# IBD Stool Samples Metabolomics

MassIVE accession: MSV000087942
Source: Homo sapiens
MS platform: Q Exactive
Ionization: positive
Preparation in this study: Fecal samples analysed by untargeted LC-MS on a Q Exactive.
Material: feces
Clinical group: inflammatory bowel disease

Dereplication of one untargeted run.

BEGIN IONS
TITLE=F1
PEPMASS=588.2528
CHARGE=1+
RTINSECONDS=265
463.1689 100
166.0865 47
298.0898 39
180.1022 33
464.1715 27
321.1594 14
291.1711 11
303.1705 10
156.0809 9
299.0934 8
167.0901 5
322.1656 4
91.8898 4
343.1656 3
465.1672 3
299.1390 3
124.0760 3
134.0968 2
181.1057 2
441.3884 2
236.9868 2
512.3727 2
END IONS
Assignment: Not annotated.

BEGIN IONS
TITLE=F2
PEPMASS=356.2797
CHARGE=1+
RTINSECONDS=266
85.0285 100 C4H5O2+
356.2797 46 C20H38NO4+ precursor
97.1013 15 C7H13+
60.0812 14 C3H10N+
83.0857 10 C6H11+
297.2062 9 C17H29O4+ (C3H9N lost)
69.0702 6 C5H9+
81.0701 6 C6H9+
135.1171 5 C10H15+
55.0548 5 C4H7+
95.0856 5 C7H11+
121.1014 4 C9H13+
161.1325 4 C12H17+
86.0319 4
147.1172 4
177.1641 4
107.0857 4
111.1170 3
195.1749 3
149.1326 3
144.1022 3
109.1014 3
END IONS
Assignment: acylcarnitine; CAR 13:1; C20H37NO4; [M+H]+.

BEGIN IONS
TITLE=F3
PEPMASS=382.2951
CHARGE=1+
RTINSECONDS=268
382.2954 100 C22H40NO4+ precursor
85.0286 94 C4H5O2+
69.0702 63 C5H9+
60.0813 25 C3H10N+
109.1014 25 C8H13+
123.1171 22 C9H15+
144.1022 7 C7H14NO2+
97.1013 7 C7H13+
95.0856 6 C7H11+
83.0857 6 C6H11+
153.1277 6
81.0701 6 C6H9+
139.1122 6
203.1798 5 C15H23+
55.0548 4 C4H7+
86.0319 4
121.1014 4 C9H13+
255.1593 4
241.1436 4
147.1172 4 C11H15+
84.0810 3
165.1275 3
END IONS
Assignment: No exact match. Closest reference: CAR 18:2 ([M+H]+ 424.3421), shifted by -42.0470 (-C3H6). Ion C22H40NO4+, neutral C22H39NO4. Reads as C3H6 fewer (shorter chain). Treat the relationship as a lead only.

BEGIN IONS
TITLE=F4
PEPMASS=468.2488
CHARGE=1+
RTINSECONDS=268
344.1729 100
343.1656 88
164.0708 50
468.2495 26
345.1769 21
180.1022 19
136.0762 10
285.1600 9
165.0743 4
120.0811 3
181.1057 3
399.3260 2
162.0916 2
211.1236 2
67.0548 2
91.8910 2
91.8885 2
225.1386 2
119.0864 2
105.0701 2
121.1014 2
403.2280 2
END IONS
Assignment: No annotation.

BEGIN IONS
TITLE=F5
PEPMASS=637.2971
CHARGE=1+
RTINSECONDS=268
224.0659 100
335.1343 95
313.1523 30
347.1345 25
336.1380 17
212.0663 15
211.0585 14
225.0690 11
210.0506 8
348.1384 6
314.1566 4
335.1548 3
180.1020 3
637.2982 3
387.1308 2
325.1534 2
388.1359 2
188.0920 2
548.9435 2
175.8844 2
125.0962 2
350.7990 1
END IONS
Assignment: No confident match or formula.

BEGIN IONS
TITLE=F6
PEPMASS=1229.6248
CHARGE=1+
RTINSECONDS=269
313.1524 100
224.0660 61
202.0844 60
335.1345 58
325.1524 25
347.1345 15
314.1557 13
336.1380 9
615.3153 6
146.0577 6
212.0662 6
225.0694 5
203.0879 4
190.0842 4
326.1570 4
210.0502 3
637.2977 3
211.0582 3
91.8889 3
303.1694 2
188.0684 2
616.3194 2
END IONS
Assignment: No confident match or formula.

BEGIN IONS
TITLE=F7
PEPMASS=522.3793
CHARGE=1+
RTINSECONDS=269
132.1023 100 C6H14NO2+
86.0966 81 C5H12N+
337.2530 59
468.3477 48 C30H46NO3+ (3 H2O lost)
319.2426 41
209.1328 36 C16H17+
227.1432 24 C16H19O+
469.3503 24
213.1643 22 C16H21+
338.2559 21
95.0856 16 C7H11+
199.1487 13 C15H19+
159.1171 13 C12H15+
147.1171 11 C11H15+
187.1485 11 C14H19+
81.0700 11 C6H9+
214.1444 11 C11H20NO3+
227.1795 11 C17H23+
145.1015 11 C11H13+
320.2458 9
107.0858 9 C8H11+
215.1796 9 C16H23+
END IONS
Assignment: [M+H]+ of C30H51NO6: Leucocholic acid, CC(C)CC(NC(=O)CCC(C)C1CCC2C3C(O)CC4CC(O)CCC4(C)C3CC(O)C12C)C(=O)O, or an isomer much like it. Likely class: Steroids and steroid derivatives.
Possible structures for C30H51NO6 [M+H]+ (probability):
Leucocholic acid, CC(C)CC(NC(=O)CCC(C)C1CCC2C3C(O)CC4CC(O)CCC4(C)C3CC(O)C12C)C(=O)O, p=0.08
Ile-CA, CCC(C)C(NC(=O)CCC(C)C1CCC2C3C(O)CC4CC(O)CCC4(C)C3CC(O)C12C)C(=O)O, p=0.06
CC(CCC(=O)NCCCCCC(=O)O)C1CCC2C3C(O)CC4CC(O)CCC4(C)C3CC(O)C12C, p=0.06
CCC(C)C(NC(=O)CCC(C)C1CCC2C3CC(O)C4CC(O)CCC4(C)C3CC(O)C12C)C(=O)O, p=0.03
COC(=O)C(NC(=O)CCC(C)C1CCC2C3C(O)CC4CC(O)CCC4(C)C3CC(O)C12C)C(C)C, p=0.03
other, p=0.74

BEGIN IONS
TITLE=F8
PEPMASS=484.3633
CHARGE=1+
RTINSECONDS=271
413.3055 100 C27H41O3+ (H9NO3 lost)
431.3159 33 C27H43O4+ (2 H2O + NH3 lost)
414.3087 27
432.3199 10
145.1017 9 C11H13+
162.1127 9
213.1642 8 C16H21+
367.2993 8
159.1169 8 C12H15+
253.1953 6 C19H25+
227.1798 6 C17H23+
241.1958 6 C18H25+
161.1328 5 C12H17+
113.0964 5 C7H13O+
147.1171 5 C11H15+
199.1489 5 C15H19+
255.2109 5 C19H27+
101.0599 5
95.0856 4 C7H11+
107.0857 4 C8H11+
175.1486 4
121.1015 4 C9H13+
END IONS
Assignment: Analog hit: trihydroxycholestanoic acid | CC(CCCC(C)C1CCC2C3C(O)CC4CC(O)CCC4(C)C3CC(O)C12C)C(=O)O | [M+NH4]+ | delta +15.9949 | +O. That gives C27H46O6 ([M+NH4]+). Reads as an extra oxygen (hydroxylated or oxidized form). The scaffold is a hypothesis.
